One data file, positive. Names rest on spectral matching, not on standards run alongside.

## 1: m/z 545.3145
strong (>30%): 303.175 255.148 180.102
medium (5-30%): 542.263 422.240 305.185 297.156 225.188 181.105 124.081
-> Unknown. RT = 284 s

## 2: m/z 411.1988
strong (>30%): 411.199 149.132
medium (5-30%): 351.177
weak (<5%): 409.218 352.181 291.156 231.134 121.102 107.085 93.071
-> Ion C19H32NaO8+, likely [M+Na]+ of C19H32O8; structure open. RT = 315 s.
Peak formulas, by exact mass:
  m/z 107.085 C8H11+
  m/z 121.102 C9H13+
  m/z 149.132 C11H17+
  m/z 351.177 C17H28NaO6+ (loss of C2H4O2)
  m/z 411.199 precursor

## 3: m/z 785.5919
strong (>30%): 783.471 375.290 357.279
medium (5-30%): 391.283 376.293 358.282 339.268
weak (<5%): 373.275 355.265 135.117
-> Composition C48H81O8+; not identified further. Likely class: Steroids and steroid derivatives. RT = 304 s.
Peak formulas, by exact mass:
  m/z 339.268 C24H35O+
  m/z 357.279 C24H37O2+
  m/z 375.290 C24H39O3+

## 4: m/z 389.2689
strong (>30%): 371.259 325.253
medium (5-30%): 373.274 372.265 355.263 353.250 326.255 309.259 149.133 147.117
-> Composition C24H37O4+; not identified further. Likely class: Steroids and steroid derivatives. RT = 309 s.
Peak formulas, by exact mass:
  m/z 147.117 C11H15+
  m/z 149.133 C11H17+
  m/z 309.259 C23H33+ (loss of CH4O4)
  m/z 325.253 C23H33O+ (loss of CH2O2 + H2O)
  m/z 371.259 C24H35O3+ (loss of H2O)

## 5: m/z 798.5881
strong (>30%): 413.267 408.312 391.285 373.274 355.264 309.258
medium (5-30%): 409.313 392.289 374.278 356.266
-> Composition C48H80NO8+; not identified further. Another ion of the same compound would help confirm this. RT = 306 s.
Peak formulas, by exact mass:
  m/z 309.258 C23H33+
  m/z 355.264 C24H35O2+
  m/z 373.274 C24H37O3+
  m/z 391.285 C24H39O4+
  m/z 408.312 C24H42NO4+

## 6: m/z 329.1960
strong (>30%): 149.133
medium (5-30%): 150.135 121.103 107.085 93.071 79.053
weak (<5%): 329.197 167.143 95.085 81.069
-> Ion C17H29O6+, likely [M+H]+ of C17H28O6; structure open. RT = 315 s.
Peak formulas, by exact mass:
  m/z 79.053 C6H7+
  m/z 81.069 C6H9+
  m/z 93.071 C7H9+
  m/z 107.085 C8H11+
  m/z 149.133 C11H17+
  m/z 167.143 C11H19O+
  m/z 329.197 precursor

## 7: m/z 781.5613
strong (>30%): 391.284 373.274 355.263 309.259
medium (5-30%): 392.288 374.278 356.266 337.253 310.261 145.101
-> Composition C48H77O8+; not identified further. RT = 306 s.
Peak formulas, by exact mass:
  m/z 145.101 C11H13+
  m/z 309.259 C23H33+
  m/z 337.253 C24H33O+
  m/z 355.263 C24H35O2+
  m/z 373.274 C24H37O3+
  m/z 391.284 C24H39O4+

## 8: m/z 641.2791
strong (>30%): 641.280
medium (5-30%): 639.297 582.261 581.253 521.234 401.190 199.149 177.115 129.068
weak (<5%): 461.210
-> No confident match or formula. RT = 316 s

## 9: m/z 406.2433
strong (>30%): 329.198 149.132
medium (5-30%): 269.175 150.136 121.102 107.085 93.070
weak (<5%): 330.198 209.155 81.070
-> Ion C19H36NO8+, likely [M+NH4]+ of C19H32O8; structure open. RT = 316 s.
Peak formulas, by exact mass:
  m/z 93.070 C7H9+
  m/z 107.085 C8H11+
  m/z 121.102 C9H13+
  m/z 149.132 C11H17+
  m/z 269.175 C15H25O4+

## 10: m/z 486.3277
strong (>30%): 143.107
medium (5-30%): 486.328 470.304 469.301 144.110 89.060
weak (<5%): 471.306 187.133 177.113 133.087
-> Ion C22H48NO10+, likely [M+NH4]+ of C22H44O10; structure open. RT = 257 s.
Candidates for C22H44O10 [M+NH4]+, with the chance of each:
  CCCCCC(=O)OCCOCCOCCOCCOCCOCCOCCOCCO 0.45
  other 0.55
Peak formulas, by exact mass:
  m/z 89.060 C4H9O2+
  m/z 143.107 C8H15O2+
  m/z 469.301 C22H45O10+ (loss of NH3)
  m/z 486.328 precursor

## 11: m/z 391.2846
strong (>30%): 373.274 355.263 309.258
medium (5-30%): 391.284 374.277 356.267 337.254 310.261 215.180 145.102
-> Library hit: 12-Ketolithocholic acid; C24H38O4; [M+H]+; CC(CCC(=O)O)C1CCC2C3CCC4CC(O)CCC4(C)C3CC(=O)C12C. Possibly an in-source product of scan 5. RT = 306 s.
Peak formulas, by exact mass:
  m/z 145.102 C11H13+
  m/z 215.180 C16H23+
  m/z 309.258 C23H33+ (loss of CH6O4)
  m/z 337.254 C24H33O+ (loss of 3 H2O)
  m/z 355.263 C24H35O2+ (loss of 2 H2O)
  m/z 373.274 C24H37O3+ (loss of H2O)
  m/z 391.284 precursor

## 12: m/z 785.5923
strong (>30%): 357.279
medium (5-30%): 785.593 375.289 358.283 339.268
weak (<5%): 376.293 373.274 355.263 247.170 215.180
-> Composition C48H81O8+; not identified further. RT = 325 s.
Peak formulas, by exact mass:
  m/z 339.268 C24H35O+
  m/z 357.279 C24H37O2+
  m/z 375.289 C24H39O3+
  m/z 785.593 precursor

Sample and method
Source: Homo sapiens
Acquired on: maXis
Study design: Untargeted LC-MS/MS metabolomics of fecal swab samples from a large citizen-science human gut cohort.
Clinical group: healthy
Material: feces
Extract: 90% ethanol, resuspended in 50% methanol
Data set: AmericanGut3K dataset
MassIVE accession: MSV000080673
